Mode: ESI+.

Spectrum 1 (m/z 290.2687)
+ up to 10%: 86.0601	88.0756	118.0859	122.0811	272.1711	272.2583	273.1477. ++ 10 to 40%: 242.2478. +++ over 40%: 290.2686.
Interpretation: Likely formula C16H35NO3 ([M+H]+, ion C16H36NO3+). Class: Organonitrogen compounds. Confidence 0.80. Retention time: 8.8 min.
Ranked candidates for C16H35NO3 [M+H]+: 0.46 N,N-bis(2-hydroxyethyl)dodecan-1-amine oxide, CCCCCCCCCCCC[N+]([O-])(CCO)CCO; 0.54 something else
Peak formulas, by exact mass: 88.0756 C4H10NO+; 118.0859 C5H12NO2+; 122.0811 C4H12NO3+; 242.2478 C15H32NO+; 272.2583 C16H34NO2+; 290.2686 C16H36NO3+ (precursor)

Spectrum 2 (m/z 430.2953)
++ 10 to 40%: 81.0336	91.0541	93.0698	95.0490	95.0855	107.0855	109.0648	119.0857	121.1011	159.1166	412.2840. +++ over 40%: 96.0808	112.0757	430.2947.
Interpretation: Ion formula C26H40NO4+; adduct and structure open. Confidence 1.00. Retention time: 8.7 min.
Peak formulas, by exact mass: 81.0336 C5H5O+; 91.0541 C7H7+; 93.0698 C7H9+; 95.0490 C6H7O+; 95.0855 C7H11+; 96.0808 C6H10N+; 107.0855 C8H11+; 109.0648 C7H9O+; 112.0757 C6H10NO+; 119.0857 C9H11+; 121.1011 C9H13+; 159.1166 C12H15+; 412.2840 C26H38NO3+; 430.2947 C26H40NO4+ (precursor)

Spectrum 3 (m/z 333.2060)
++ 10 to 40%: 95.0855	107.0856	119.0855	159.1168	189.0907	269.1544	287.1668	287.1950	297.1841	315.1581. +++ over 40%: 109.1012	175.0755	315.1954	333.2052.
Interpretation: Ion formula C20H29O4+; adduct and structure open. Confidence 1.00. Retention time: 8.4 min.
Peak formulas, by exact mass: 95.0855 C7H11+; 107.0856 C8H11+; 109.1012 C8H13+; 119.0855 C9H11+; 159.1168 C12H15+; 175.0755 C11H11O2+; 189.0907 C12H13O2+; 269.1544 C18H21O2+; 297.1841 C20H25O2+; 315.1954 C20H27O3+; 333.2052 C20H29O4+ (precursor)

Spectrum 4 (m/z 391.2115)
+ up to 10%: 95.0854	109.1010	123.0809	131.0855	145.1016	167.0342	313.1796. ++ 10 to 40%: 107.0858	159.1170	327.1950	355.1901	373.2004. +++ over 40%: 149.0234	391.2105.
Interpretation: Ion formula C22H31O6+; adduct and structure open. Confidence 1.00. Retention time: 8.7 min.
Peak formulas, by exact mass: 95.0854 C7H11+; 107.0858 C8H11+; 109.1010 C8H13+; 123.0809 C8H11O+; 131.0855 C10H11+; 145.1016 C11H13+; 149.0234 C8H5O3+; 159.1170 C12H15+; 167.0342 C8H7O4+; 313.1796 C20H25O3+; 327.1950 C21H27O3+; 355.1901 C22H27O4+; 373.2004 C22H29O5+; 391.2105 C22H31O6+ (precursor)

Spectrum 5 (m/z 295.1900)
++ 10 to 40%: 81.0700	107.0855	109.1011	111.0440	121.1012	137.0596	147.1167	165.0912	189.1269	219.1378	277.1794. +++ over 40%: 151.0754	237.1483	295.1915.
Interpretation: Ion formula C17H27O4+; adduct and structure open. Confidence 1.00. Retention time: 8.9 min.
Peak formulas, by exact mass: 81.0700 C6H9+; 107.0855 C8H11+; 109.1011 C8H13+; 111.0440 C6H7O2+; 121.1012 C9H13+; 137.0596 C8H9O2+; 147.1167 C11H15+; 151.0754 C9H11O2+; 165.0912 C10H13O2+; 189.1269 C13H17O+; 219.1378 C14H19O2+; 237.1483 C14H21O3+; 277.1794 C17H25O3+; 295.1915 C17H27O4+ (precursor)

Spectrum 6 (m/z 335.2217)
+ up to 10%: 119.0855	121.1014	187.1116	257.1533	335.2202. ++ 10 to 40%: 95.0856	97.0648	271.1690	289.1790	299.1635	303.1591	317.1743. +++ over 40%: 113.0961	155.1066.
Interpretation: Ion formula C20H31O4+; adduct and structure open. Confidence 0.99. Retention time: 8.4 min.
Peak formulas, by exact mass: 95.0856 C7H11+; 97.0648 C6H9O+; 113.0961 C7H13O+; 119.0855 C9H11+; 121.1014 C9H13+; 155.1066 C9H15O2+; 187.1116 C13H15O+; 257.1533 C17H21O2+; 271.1690 C18H23O2+; 289.1790 C18H25O3+; 335.2202 C20H31O4+ (precursor)

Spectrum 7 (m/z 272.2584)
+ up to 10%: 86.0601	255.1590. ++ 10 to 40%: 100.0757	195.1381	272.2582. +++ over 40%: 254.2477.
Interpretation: Likely formula C16H33NO2 ([M+H]+, ion C16H34NO2+). Confidence 0.79. Retention time: 9.0 min.
Ranked candidates for C16H33NO2 [M+H]+: 0.11 CCCCCCCCCCCCN1CCOC(O)C1 (in silico); 0.89 something else
Peak formulas, by exact mass: 86.0601 C4H8NO+; 100.0757 C5H10NO+; 254.2477 C16H32NO+; 272.2582 C16H34NO2+ (precursor)

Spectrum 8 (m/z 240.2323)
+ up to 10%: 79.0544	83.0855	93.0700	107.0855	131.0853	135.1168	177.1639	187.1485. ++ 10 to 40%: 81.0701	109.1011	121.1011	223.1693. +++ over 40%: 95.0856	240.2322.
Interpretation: Ion formula C15H30NO+; adduct and structure open. Confidence 0.99. Retention time: 8.6 min.
Peak formulas, by exact mass: 79.0544 C6H7+; 81.0701 C6H9+; 83.0855 C6H11+; 93.0700 C7H9+; 95.0856 C7H11+; 107.0855 C8H11+; 109.1011 C8H13+; 121.1011 C9H13+; 177.1639 C13H21+; 240.2322 C15H30NO+ (precursor)

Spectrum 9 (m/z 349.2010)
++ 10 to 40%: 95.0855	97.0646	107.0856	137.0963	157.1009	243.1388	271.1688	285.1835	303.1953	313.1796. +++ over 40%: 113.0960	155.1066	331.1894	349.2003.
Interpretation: Ion formula C20H29O5+; adduct and structure open. Confidence 1.00. Retention time: 8.8 min.
Peak formulas, by exact mass: 95.0855 C7H11+; 97.0646 C6H9O+; 107.0856 C8H11+; 113.0960 C7H13O+; 137.0963 C9H13O+; 155.1066 C9H15O2+; 157.1009 C12H13+; 243.1388 C16H19O2+; 271.1688 C18H23O2+; 303.1953 C19H27O3+; 313.1796 C20H25O3+; 331.1894 C20H27O4+; 349.2003 C20H29O5+ (precursor)

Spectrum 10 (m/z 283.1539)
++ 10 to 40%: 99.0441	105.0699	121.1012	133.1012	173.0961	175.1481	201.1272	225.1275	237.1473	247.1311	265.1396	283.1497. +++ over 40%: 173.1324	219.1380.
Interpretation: Likely formula C15H22O5 ([M+H]+, ion C15H23O5+). Confidence 0.94. Retention time: 8.4 min.
Peak formulas, by exact mass: 99.0441 C5H7O2+; 105.0699 C8H9+; 121.1012 C9H13+; 133.1012 C10H13+; 173.0961 C12H13O+; 173.1324 C13H17+; 175.1481 C13H19+; 201.1272 C14H17O+; 219.1380 C14H19O2+

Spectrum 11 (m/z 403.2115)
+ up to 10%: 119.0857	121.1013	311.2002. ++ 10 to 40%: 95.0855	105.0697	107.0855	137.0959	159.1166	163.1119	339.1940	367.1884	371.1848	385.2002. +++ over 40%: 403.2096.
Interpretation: Ion formula C23H31O6+; adduct and structure open. Confidence 1.00. Retention time: 8.8 min.
Peak formulas, by exact mass: 95.0855 C7H11+; 105.0697 C8H9+; 107.0855 C8H11+; 119.0857 C9H11+; 121.1013 C9H13+; 137.0959 C9H13O+; 159.1166 C12H15+; 163.1119 C11H15O+; 311.2002 C21H27O2+; 371.1848 C22H27O5+; 385.2002 C23H29O5+; 403.2096 C23H31O6+ (precursor)

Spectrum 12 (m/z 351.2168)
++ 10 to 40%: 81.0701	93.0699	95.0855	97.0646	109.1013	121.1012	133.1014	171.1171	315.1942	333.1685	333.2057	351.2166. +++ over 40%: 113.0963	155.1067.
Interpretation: Ion formula C20H31O5+; adduct and structure open. Confidence 0.99. Retention time: 8.5 min.
Peak formulas, by exact mass: 81.0701 C6H9+; 93.0699 C7H9+; 95.0855 C7H11+; 97.0646 C6H9O+; 109.1013 C8H13+; 113.0963 C7H13O+; 121.1012 C9H13+; 133.1014 C10H13+; 155.1067 C9H15O2+; 171.1171 C13H15+; 333.2057 C20H29O4+; 351.2166 C20H31O5+ (precursor)

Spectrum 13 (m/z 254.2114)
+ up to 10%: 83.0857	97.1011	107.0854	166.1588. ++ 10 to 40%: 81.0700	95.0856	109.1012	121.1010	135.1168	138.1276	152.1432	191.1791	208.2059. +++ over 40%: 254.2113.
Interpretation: Ion formula C15H28NO2+; adduct and structure open. Confidence 0.99. Retention time: 8.8 min.
Peak formulas, by exact mass: 81.0700 C6H9+; 83.0857 C6H11+; 95.0856 C7H11+; 97.1011 C7H13+; 107.0854 C8H11+; 109.1012 C8H13+; 121.1010 C9H13+; 135.1168 C10H15+; 138.1276 C9H16N+; 152.1432 C10H18N+; 166.1588 C11H20N+; 191.1791 C14H23+; 208.2059 C14H26N+; 254.2113 C15H28NO2+ (precursor)

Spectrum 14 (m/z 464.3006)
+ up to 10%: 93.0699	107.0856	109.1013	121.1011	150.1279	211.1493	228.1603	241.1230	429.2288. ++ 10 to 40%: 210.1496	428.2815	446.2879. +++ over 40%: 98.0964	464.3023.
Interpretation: Ion formula C26H42NO6+; adduct and structure open. Confidence 1.00. Retention time: 9.0 min.
Peak formulas, by exact mass: 98.0964 C6H12N+; 107.0856 C8H11+; 210.1496 C12H20NO2+; 228.1603 C12H22NO3+; 464.3023 C26H42NO6+ (precursor)

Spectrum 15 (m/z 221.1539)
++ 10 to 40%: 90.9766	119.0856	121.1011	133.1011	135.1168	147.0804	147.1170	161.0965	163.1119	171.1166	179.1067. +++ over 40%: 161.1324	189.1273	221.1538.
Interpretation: Ion formula C14H21O2+; adduct and structure open. Confidence 1.00. Retention time: 9.0 min.
Peak formulas, by exact mass: 119.0856 C9H11+; 121.1011 C9H13+; 133.1011 C10H13+; 135.1168 C10H15+; 147.0804 C10H11O+; 147.1170 C11H15+; 161.0965 C11H13O+; 161.1324 C12H17+; 163.1119 C11H15O+; 171.1166 C13H15+; 179.1067 C11H15O2+; 189.1273 C13H17O+; 221.1538 C14H21O2+ (precursor)

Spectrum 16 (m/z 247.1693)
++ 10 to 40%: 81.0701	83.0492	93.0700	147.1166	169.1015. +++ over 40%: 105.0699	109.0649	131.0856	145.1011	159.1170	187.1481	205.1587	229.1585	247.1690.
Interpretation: Ion formula C16H23O2+; adduct and structure open. Confidence 1.00. Retention time: 8.6 min.
Peak formulas, by exact mass: 81.0701 C6H9+; 83.0492 C5H7O+; 93.0700 C7H9+; 105.0699 C8H9+; 109.0649 C7H9O+; 131.0856 C10H11+; 145.1011 C11H13+; 147.1166 C11H15+; 159.1170 C12H15+; 169.1015 C13H13+; 187.1481 C14H19+; 205.1587 C14H21O+; 229.1585 C16H21O+; 247.1690 C16H23O2+ (precursor)

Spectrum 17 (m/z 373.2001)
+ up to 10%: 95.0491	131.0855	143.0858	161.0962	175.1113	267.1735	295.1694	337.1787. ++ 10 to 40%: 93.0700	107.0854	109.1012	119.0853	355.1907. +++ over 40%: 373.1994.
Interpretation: Best ion formula, uncertain: C22H29O5+. Confidence 0.85. Retention time: 8.5 min.
Peak formulas, by exact mass: 93.0700 C7H9+; 95.0491 C6H7O+; 107.0854 C8H11+; 109.1012 C8H13+; 119.0853 C9H11+; 131.0855 C10H11+; 143.0858 C11H11+; 161.0962 C11H13O+; 175.1113 C12H15O+; 267.1735 C19H23O+; 295.1694 C20H23O2+; 337.1787 C22H25O3+; 355.1907 C22H27O4+; 373.1994 C22H29O5+ (precursor)

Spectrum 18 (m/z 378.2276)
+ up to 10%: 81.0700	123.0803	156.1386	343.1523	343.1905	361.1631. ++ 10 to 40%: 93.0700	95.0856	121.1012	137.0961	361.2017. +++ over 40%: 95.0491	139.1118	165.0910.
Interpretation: Ion formula C21H32NO5+; adduct and structure open. Confidence 1.00. Retention time: 8.8 min.
Peak formulas, by exact mass: 81.0700 C6H9+; 93.0700 C7H9+; 95.0491 C6H7O+; 95.0856 C7H11+; 121.1012 C9H13+; 123.0803 C8H11O+; 137.0961 C9H13O+; 139.1118 C9H15O+; 156.1386 C9H18NO+; 165.0910 C10H13O2+; 343.1905 C21H27O4+; 361.2017 C21H29O5+

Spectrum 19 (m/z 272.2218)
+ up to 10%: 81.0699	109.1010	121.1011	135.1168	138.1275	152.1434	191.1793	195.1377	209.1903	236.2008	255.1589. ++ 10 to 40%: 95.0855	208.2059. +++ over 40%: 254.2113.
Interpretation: Likely formula C15H29NO3 ([M+H]+, ion C15H30NO3+). Confidence 0.98. Retention time: 8.8 min.
Ranked candidates for C15H29NO3 [M+H]+: 0.16 15-amino-15-oxopentadecanoic acid, NC(=O)CCCCCCCCCCCCCC(=O)O (in silico); 0.84 something else
Peak formulas, by exact mass: 81.0699 C6H9+; 95.0855 C7H11+; 109.1010 C8H13+; 121.1011 C9H13+; 135.1168 C10H15+; 138.1275 C9H16N+; 152.1434 C10H18N+; 191.1793 C14H23+; 195.1377 C12H19O2+; 208.2059 C14H26N+; 209.1903 C14H25O+; 236.2008 C15H26NO+; 254.2113 C15H28NO2+

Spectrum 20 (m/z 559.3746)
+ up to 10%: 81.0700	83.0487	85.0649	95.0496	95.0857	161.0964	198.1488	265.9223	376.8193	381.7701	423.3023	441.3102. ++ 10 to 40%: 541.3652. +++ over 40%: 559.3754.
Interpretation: Ion C32H51N2O6+; neutral C32H50N2O6, RDBE 9; structure open. Retention time: 8.3 min.
Peak formulas, by exact mass: 81.0700 C6H9+; 83.0487 C5H7O+; 85.0649 C5H9O+; 95.0496 C6H7O+; 95.0857 C7H11+; 161.0964 C11H13O+; 198.1488 C11H20NO2+; 441.3102 C27H41N2O3+; 541.3652 C32H49N2O5+; 559.3754 C32H51N2O6+ (precursor)

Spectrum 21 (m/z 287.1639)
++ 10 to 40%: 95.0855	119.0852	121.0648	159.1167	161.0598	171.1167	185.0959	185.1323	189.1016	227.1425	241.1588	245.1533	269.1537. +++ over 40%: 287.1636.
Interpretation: Ion formula C18H23O3+; adduct and structure open. Confidence 0.99. Retention time: 8.5 min.
Peak formulas, by exact mass: 95.0855 C7H11+; 119.0852 C9H11+; 121.0648 C8H9O+; 159.1167 C12H15+; 161.0598 C10H9O2+; 171.1167 C13H15+; 185.0959 C13H13O+; 185.1323 C14H17+; 227.1425 C16H19O+; 241.1588 C17H21O+; 245.1533 C16H21O2+; 269.1537 C18H21O2+; 287.1636 C18H23O3+ (precursor)

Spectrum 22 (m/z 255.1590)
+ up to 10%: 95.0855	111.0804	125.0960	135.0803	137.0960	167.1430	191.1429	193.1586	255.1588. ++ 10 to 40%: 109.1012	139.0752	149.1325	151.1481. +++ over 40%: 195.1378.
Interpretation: Ion formula C14H23O4+; adduct and structure open. Confidence 0.99. Retention time: 8.4 min.
Peak formulas, by exact mass: 95.0855 C7H11+; 109.1012 C8H13+; 125.0960 C8H13O+; 137.0960 C9H13O+; 139.0752 C8H11O2+; 149.1325 C11H17+; 151.1481 C11H19+; 167.1430 C11H19O+; 193.1586 C13H21O+; 195.1378 C12H19O2+; 255.1588 C14H23O4+ (precursor)

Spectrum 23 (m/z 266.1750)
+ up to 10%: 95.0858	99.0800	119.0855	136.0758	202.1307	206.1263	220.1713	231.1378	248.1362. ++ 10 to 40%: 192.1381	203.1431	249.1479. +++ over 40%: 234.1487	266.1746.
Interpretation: Ion formula C15H24NO3+; adduct and structure open. Confidence 1.00. Retention time: 8.5 min.
Peak formulas, by exact mass: 95.0858 C7H11+; 99.0800 C6H11O+; 119.0855 C9H11+; 136.0758 C8H10NO+; 192.1381 C12H18NO+; 203.1431 C14H19O+; 231.1378 C15H19O2+; 234.1487 C14H20NO2+; 249.1479 C15H21O3+; 266.1746 C15H24NO3+ (precursor)

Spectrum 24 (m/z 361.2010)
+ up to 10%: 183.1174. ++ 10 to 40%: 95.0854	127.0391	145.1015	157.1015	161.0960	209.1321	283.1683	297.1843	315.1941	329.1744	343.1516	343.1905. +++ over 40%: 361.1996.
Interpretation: Ion formula C21H29O5+; adduct and structure open. Confidence 1.00. Retention time: 8.5 min.
Peak formulas, by exact mass: 95.0854 C7H11+; 127.0391 C6H7O3+; 145.1015 C11H13+; 157.1015 C12H13+; 161.0960 C11H13O+; 183.1174 C14H15+; 209.1321 C16H17+; 283.1683 C19H23O2+; 297.1843 C20H25O2+; 329.1744 C20H25O4+; 343.1905 C21H27O4+; 361.1996 C21H29O5+ (precursor)

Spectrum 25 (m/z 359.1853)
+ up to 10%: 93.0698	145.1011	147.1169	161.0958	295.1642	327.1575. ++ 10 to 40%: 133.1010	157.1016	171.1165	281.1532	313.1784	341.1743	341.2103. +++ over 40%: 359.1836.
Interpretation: Ion formula C21H27O5+; adduct and structure open. Confidence 0.99. Retention time: 8.4 min.
Peak formulas, by exact mass: 93.0698 C7H9+; 133.1010 C10H13+; 145.1011 C11H13+; 147.1169 C11H15+; 157.1016 C12H13+; 161.0958 C11H13O+; 171.1165 C13H15+; 281.1532 C19H21O2+; 341.1743 C21H25O4+; 359.1836 C21H27O5+ (precursor)

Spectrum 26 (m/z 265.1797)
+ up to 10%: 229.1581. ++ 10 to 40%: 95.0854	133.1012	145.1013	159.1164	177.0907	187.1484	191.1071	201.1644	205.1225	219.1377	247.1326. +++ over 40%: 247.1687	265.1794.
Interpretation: Level 3: related to the [M+H]+ ion of parthenolide, C=C1C(=O)OC2C1CCC(C)=CCCC1(C)OC21, with +CH4 (+16.0313 Da). (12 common, 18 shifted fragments) That gives C16H24O3 ([M+H]+). Treat the relationship as a lead only. Retention time: 9.0 min.
Peak formulas, by exact mass: 95.0854 C7H11+; 133.1012 C10H13+; 145.1013 C11H13+; 159.1164 C12H15+; 187.1484 C14H19+; 191.1071 C12H15O2+; 201.1644 C15H21+; 205.1225 C13H17O2+; 219.1377 C14H19O2+; 229.1581 C16H21O+; 247.1687 C16H23O2+; 265.1794 C16H25O3+ (precursor)

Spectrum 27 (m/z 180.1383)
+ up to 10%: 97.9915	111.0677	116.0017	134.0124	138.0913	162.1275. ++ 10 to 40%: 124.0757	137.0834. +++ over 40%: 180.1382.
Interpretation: Ion formula C11H18NO+; adduct and structure open. Confidence 1.00. Retention time: 8.7 min.
Peak formulas, by exact mass: 124.0757 C7H10NO+; 137.0834 C8H11NO+•; 138.0913 C8H12NO+; 180.1382 C11H18NO+ (precursor)

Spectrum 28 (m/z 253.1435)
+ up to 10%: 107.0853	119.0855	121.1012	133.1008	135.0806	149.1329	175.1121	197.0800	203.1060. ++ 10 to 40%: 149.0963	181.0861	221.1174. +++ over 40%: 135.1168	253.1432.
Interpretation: Likely formula C14H20O4 ([M+H]+, ion C14H21O4+). Confidence 0.86. Retention time: 8.6 min.
Peak formulas, by exact mass: 107.0853 C8H11+; 119.0855 C9H11+; 121.1012 C9H13+; 133.1008 C10H13+; 135.0806 C9H11O+; 135.1168 C10H15+; 149.0963 C10H13O+; 149.1329 C11H17+; 175.1121 C12H15O+; 181.0861 C10H13O3+; 197.0800 C10H13O4+; 203.1060 C13H15O2+; 221.1174 C13H17O3+; 253.1432 C14H21O4+ (precursor)

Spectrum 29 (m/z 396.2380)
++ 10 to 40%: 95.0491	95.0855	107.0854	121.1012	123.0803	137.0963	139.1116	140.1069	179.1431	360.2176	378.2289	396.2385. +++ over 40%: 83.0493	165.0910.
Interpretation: Ion formula C21H34NO6+; adduct and structure open. Confidence 1.00. Retention time: 8.8 min.
Peak formulas, by exact mass: 83.0493 C5H7O+; 95.0491 C6H7O+; 95.0855 C7H11+; 107.0854 C8H11+; 121.1012 C9H13+; 123.0803 C8H11O+; 137.0963 C9H13O+; 139.1116 C9H15O+; 140.1069 C8H14NO+; 165.0910 C10H13O2+; 179.1431 C12H19O+; 360.2176 C21H30NO4+; 396.2385 C21H34NO6+ (precursor)

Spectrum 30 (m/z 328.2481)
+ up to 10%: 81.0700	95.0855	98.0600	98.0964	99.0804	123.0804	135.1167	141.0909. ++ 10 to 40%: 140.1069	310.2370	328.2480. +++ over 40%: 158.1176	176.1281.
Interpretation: [M+H]+ of C18H33NO4; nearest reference CC(C)CC1NC(=O)CCCCCCCC(C)OC(=O)CC1O, or a close isomer. Retention time: 8.9 min.
Peak formulas, by exact mass: 123.0804 C8H11O+; 135.1167 C10H15+; 140.1069 C8H14NO+; 158.1176 C8H16NO2+; 176.1281 C8H18NO3+; 310.2370 C18H32NO3+; 328.2480 C18H34NO4+ (precursor)

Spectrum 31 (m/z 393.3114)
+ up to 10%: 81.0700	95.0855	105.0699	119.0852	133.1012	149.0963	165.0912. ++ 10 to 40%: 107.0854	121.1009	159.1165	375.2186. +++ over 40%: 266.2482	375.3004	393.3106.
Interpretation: Ion formula C23H41N2O3+; adduct and structure open. Confidence 0.97. Retention time: 8.6 min.
Peak formulas, by exact mass: 81.0700 C6H9+; 95.0855 C7H11+; 105.0699 C8H9+; 107.0854 C8H11+; 119.0852 C9H11+; 121.1009 C9H13+; 133.1012 C10H13+; 149.0963 C10H13O+; 159.1165 C12H15+; 165.0912 C10H13O2+; 266.2482 C17H32NO+; 375.3004 C23H39N2O2+; 393.3106 C23H41N2O3+ (precursor)

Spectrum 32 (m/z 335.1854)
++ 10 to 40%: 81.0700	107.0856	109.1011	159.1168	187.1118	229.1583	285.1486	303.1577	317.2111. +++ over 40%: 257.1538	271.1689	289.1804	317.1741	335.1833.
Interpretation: Unassigned. Retention time: 8.9 min.

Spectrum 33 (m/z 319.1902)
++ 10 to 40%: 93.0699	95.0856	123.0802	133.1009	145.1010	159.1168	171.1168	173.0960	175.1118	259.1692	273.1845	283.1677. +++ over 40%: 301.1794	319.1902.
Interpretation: Ion formula C19H27O4+; adduct and structure open. Confidence 1.00. Retention time: 8.5 min.
Peak formulas, by exact mass: 93.0699 C7H9+; 95.0856 C7H11+; 123.0802 C8H11O+; 133.1009 C10H13+; 145.1010 C11H13+; 159.1168 C12H15+; 171.1168 C13H15+; 173.0960 C12H13O+; 175.1118 C12H15O+; 259.1692 C17H23O2+; 273.1845 C18H25O2+; 301.1794 C19H25O3+; 319.1902 C19H27O4+ (precursor)

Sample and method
Source given for the study: environmental samples
Mass spectrometer: Q Exactive
Preparation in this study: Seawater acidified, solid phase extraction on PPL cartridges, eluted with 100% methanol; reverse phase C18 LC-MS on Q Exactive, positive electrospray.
Extract: solid phase extraction (PPL), methanol
Material: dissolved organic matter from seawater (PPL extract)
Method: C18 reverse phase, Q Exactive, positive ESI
Project: Lab ETNP 2017 and 2018
Tags: DOM, marine metabolomes
Repository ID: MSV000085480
